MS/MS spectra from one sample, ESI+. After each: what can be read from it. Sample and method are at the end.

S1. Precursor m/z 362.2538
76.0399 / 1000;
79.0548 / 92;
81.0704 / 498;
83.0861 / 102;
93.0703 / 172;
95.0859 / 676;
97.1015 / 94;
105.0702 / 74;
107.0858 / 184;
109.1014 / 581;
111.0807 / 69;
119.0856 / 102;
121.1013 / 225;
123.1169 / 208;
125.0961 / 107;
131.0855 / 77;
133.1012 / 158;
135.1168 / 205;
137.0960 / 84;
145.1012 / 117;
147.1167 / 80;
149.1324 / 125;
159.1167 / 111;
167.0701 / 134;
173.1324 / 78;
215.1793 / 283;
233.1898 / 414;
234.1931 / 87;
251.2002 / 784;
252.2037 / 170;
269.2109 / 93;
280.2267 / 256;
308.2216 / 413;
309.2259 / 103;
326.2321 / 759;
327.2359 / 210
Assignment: Ion C18H36NO6+, likely [M+H]+ of C18H35NO6; structure open. Likely class: Carboxylic acids and derivatives. Elutes at 2.8 min.
Chance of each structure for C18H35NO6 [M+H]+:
  O=C(O)CNC(=O)CCCCCCCC(O)C(O)CCCCCCO (in silico) (0.16)
  none of these (0.84)

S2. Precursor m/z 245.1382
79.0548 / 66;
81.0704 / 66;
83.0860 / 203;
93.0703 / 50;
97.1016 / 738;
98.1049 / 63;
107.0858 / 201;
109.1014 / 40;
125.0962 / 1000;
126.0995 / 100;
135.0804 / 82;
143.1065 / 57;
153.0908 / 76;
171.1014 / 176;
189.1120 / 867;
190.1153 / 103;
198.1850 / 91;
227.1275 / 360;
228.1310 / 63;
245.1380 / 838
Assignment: The ion is C12H21O5+. Elutes at 2.7 min.

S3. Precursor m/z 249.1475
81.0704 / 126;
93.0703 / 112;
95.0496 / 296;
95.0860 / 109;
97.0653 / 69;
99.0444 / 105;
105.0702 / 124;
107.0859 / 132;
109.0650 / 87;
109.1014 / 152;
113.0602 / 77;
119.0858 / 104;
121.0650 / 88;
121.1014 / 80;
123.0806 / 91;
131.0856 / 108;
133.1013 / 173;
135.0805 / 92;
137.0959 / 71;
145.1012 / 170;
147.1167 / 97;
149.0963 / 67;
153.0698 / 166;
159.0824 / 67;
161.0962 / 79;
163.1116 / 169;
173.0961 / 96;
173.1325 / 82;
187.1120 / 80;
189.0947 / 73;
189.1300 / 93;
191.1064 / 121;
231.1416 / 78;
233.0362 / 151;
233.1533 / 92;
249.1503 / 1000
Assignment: The ion is C15H21O3+. Elutes at 2.9 min.

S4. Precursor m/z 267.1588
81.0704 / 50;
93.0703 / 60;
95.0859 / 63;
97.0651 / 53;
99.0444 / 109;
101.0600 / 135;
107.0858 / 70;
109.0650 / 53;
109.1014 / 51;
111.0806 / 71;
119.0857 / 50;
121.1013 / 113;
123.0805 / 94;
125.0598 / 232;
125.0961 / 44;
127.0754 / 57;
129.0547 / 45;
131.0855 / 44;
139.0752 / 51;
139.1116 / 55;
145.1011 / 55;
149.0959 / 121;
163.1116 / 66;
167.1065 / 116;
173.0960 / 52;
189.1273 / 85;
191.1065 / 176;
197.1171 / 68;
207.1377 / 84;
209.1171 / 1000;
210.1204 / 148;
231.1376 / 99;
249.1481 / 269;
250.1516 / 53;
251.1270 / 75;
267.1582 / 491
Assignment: The ion is C15H23O4+. Elutes at 2.7 min.

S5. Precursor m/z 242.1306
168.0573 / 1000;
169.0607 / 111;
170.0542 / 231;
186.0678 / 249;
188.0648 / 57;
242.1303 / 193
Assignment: [M+H]+ of C13H20ClNO: threo-Dihydrobupropion, CC(NC(C)(C)C)C(O)c1cccc(Cl)c1. Likely class: Benzene and substituted derivatives. Elutes at 2.8 min.
Chance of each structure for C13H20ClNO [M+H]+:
  threo-Dihydrobupropion, CC(NC(C)(C)C)C(O)c1cccc(Cl)c1 (0.96)
  none of these (0.04)

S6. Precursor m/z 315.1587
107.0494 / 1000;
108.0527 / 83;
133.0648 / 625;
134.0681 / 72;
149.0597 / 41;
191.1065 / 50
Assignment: Formula C19H22O4, ion [M+H]+. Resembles Platyphyllonol (c1cc(CCC(O)CC(=O)CCc2ccc(O)cc2)ccc1O) but not peak for peak; possibly an isomer. Compound class: Phenylpropanoids and polyketides / Diarylheptanoids. Elutes at 2.9 min.

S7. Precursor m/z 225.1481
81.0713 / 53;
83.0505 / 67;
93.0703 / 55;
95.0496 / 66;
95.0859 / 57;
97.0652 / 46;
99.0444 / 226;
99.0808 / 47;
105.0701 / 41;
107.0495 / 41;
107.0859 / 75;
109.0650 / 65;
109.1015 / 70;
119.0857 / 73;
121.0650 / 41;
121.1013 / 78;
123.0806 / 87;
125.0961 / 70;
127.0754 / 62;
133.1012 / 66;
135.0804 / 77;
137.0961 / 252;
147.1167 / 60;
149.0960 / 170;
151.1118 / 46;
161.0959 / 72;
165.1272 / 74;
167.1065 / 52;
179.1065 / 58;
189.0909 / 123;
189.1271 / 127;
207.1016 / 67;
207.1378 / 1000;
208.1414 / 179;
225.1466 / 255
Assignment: Ion C13H21O3+, likely [M+H]+ of C13H20O3; structure open. Elutes at 2.8 min.

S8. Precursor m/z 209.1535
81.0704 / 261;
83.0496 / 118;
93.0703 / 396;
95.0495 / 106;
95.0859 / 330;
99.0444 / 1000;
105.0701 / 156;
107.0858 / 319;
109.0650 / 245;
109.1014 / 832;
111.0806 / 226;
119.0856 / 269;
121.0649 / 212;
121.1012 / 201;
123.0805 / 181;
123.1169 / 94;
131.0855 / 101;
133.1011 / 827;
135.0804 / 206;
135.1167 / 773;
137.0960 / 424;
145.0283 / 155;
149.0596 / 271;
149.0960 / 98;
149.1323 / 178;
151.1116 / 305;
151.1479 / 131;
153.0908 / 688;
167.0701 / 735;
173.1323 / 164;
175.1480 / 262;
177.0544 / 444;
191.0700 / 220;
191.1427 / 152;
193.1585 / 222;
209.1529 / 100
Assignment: The ion is C13H21O2+. Elutes at 2.7 min.

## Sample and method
Species: Homo sapiens
Mass spectrometer: Q Exactive
Preparation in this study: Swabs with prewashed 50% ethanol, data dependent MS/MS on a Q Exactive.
Sample: material: skin or object surface swab; extract: 50% ethanol swab
Title: MS Group 4 Person 4.1 through 4.4
